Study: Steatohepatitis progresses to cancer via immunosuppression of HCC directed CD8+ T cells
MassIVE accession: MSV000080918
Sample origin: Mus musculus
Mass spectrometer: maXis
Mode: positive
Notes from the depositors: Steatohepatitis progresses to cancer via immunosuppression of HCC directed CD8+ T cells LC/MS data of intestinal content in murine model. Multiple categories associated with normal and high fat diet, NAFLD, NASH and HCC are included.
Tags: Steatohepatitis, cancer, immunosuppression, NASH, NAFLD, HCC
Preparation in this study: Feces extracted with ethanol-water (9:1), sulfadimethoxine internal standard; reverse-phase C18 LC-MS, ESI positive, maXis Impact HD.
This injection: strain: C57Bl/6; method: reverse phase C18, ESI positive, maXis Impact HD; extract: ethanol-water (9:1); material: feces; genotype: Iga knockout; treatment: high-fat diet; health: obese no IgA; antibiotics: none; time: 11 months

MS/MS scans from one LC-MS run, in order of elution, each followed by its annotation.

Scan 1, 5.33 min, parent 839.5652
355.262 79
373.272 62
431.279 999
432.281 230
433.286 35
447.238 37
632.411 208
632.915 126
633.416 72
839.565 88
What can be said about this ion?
The ion is C48H80NaO10+. Likely class: Steroids and steroid derivatives. Confidence 1.00.

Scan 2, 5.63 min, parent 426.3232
145.103 62
199.148 74 C15H19+
213.163 64 C16H21+
247.169 65
355.264 693 C24H35O2+ loss of H9NO3
356.267 207
373.276 999 C24H37O3+ loss of 2 H2O + NH3
374.278 253
391.286 69 C24H39O4+ loss of H2O + NH3
426.319 240 precursor
What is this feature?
cholic acid, CC(CCC(=O)O)C1CCC2C3C(O)CC4CC(O)CCC4(C)C3CC(O)C12C or a close isomer (C24H40O5, [M+NH4]+). Likely class: Steroids and steroid derivatives. Confidence 0.96.
Chance of each structure for C24H40O5 [M+NH4]+: 0.44 cholic acid, CC(CCC(=O)O)C1CCC2C3C(O)CC4CC(O)CCC4(C)C3CC(O)C12C; 0.10 Muricholic acid, CC(CCC(=O)O)C1CCC2C3C(O)C(O)C4CC(O)CCC4(C)C3CCC12C; 0.07 CC(CCC(=O)O)C1C(O)CC2C3C(O)CC4CCCCC4(C)C3CC(O)C21C; 0.05 CC(CCC(=O)O)C1CC(O)C2C3CCC4CC(O)CCC4(C)C3C(O)CC12C; 0.04 1,3,12-Trihydroxycholan-24-oic acid, CC(CCC(=O)O)C1CCC2C3CCC4CC(O)CC(O)C4(C)C3CC(O)C12C; 0.30 something else

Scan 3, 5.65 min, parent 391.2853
133.101 94 C10H13+
147.117 129 C11H15+
161.134 120
213.165 132 C16H21+
247.170 75 C16H23O2+
355.264 999 C24H35O2+ loss of 2 H2O
356.265 272
373.275 903 C24H37O3+ loss of H2O
374.276 158
391.284 155 precursor
Best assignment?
The ion is C24H39O4+. Likely class: Steroids and steroid derivatives. Confidence 1.00.

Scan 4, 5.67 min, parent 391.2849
119.085 60 C9H11+
147.116 84 C11H15+
159.117 59 C12H15+
161.133 107 C12H17+
213.164 156 C16H21+
355.264 999 C24H35O2+ loss of 2 H2O
356.266 219
373.274 516 C24H37O3+ loss of H2O
374.278 124
391.284 89 precursor
Best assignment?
The ion is C24H39O4+. Likely class: Steroids and steroid derivatives. Confidence 1.00.

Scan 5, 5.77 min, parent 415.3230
149.133 125 C11H17+
157.100 137 C12H13+
159.118 189
173.133 122 C13H17+
213.161 107
255.214 123
397.313 999 C27H41O2+ loss of H2O
398.314 202
413.307 319
415.323 459 precursor
Annotation?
The ion is C27H43O3+. Likely class: Steroids and steroid derivatives. Confidence 0.99.
Chance of each structure for C27H46O5 [M+H-2H2O]+: 0.10 trihydroxycholestanoic acid, CC(CCCC(C)C1CCC2C3C(O)CC4CC(O)CCC4(C)C3CC(O)C12C)C(=O)O; 0.90 something else

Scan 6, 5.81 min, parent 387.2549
173.097 51 C12H13O+
183.116 49 C14H15+
197.134 40 C15H17+
210.144 53
311.201 94 C21H27O2+ loss of C3H8O2
351.232 57 C24H31O2+ loss of 2 H2O
369.243 410 C24H33O3+ loss of H2O
370.246 95
385.270 40
387.255 999 precursor
Best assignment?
The ion is C24H35O4+. Confidence 1.00.

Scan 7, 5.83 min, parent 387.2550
131.087 32
173.098 44
183.118 40 C14H15+
209.132 32 C16H17+
210.143 53
311.204 107
351.231 51 C24H31O2+ loss of 2 H2O
369.244 423 C24H33O3+ loss of H2O
370.250 90
387.254 999 precursor
Best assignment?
The ion is C24H35O4+. Likely class: Steroids and steroid derivatives. Confidence 1.00.
Chance of each structure: 0.30 12alpha-hydroxy-3-oxochola-4,6-dien-24-oate, CC(CCC(=O)O)C1CCC2C3C=CC4=CC(=O)CCC4(C)C3CC(O)C12C as [M+H]+; 0.05 7alpha,12alpha-dihydroxy-3-oxochol-4-en-24-oate, CC(CCC(=O)O)C1CCC2C3C(O)CC4=CC(=O)CCC4(C)C3CC(O)C12C as [M+H-H2O]+; 0.65 something else

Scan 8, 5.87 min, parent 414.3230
81.067 21
85.027 128
144.103 30 C7H14NO2+
145.102 20 C11H13+
217.200 20
235.204 19 C16H27O+
357.279 50
397.315 43
412.308 29
414.323 999 precursor
What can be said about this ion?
Level 3: CAR 16:1;O | C23H43NO5 | [M+H]+.

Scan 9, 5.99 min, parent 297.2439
85.100 95 C6H13+
107.080 95
113.094 143
125.095 150
131.071 97 C6H11O3+
153.131 138
261.225 184
279.233 999 C18H31O2+ loss of H2O
280.240 201
297.245 116 precursor
What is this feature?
The ion is C18H33O3+. Confidence 1.00.

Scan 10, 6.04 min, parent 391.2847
133.102 291 C10H13+
159.118 195
195.142 189
353.245 301
355.263 999 C24H35O2+ loss of 2 H2O
356.264 247
373.275 766 C24H37O3+ loss of H2O
374.283 261 C24H38O3+•
389.270 654
391.286 694 precursor
What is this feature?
The ion is C24H39O4+. Likely class: Steroids and steroid derivatives. Confidence 1.00.

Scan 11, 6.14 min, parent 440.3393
81.071 35
85.027 107
145.101 31 C11H13+
195.139 33 C12H19O2+
363.252 65 C22H35O4+ loss of C3H11NO
393.197 41
422.328 79 C25H44NO4+ loss of H2O
438.254 39
438.320 73
440.338 999 precursor
What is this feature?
[M+H]+ of CAR 18:2;O, C25H45NO5 (rule-based lipid annotation).

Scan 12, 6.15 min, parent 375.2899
165.127 111 C11H17O+
247.174 111
277.216 157 C18H29O2+ loss of C6H10O
321.248 165
339.270 203 C24H35O+ loss of 2 H2O
355.266 152
356.272 148 C24H36O2+•
357.279 999 C24H37O2+ loss of H2O
358.289 148 C24H38O2+•
373.273 169
Annotation?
The ion is C24H39O3+. Confidence 1.00.
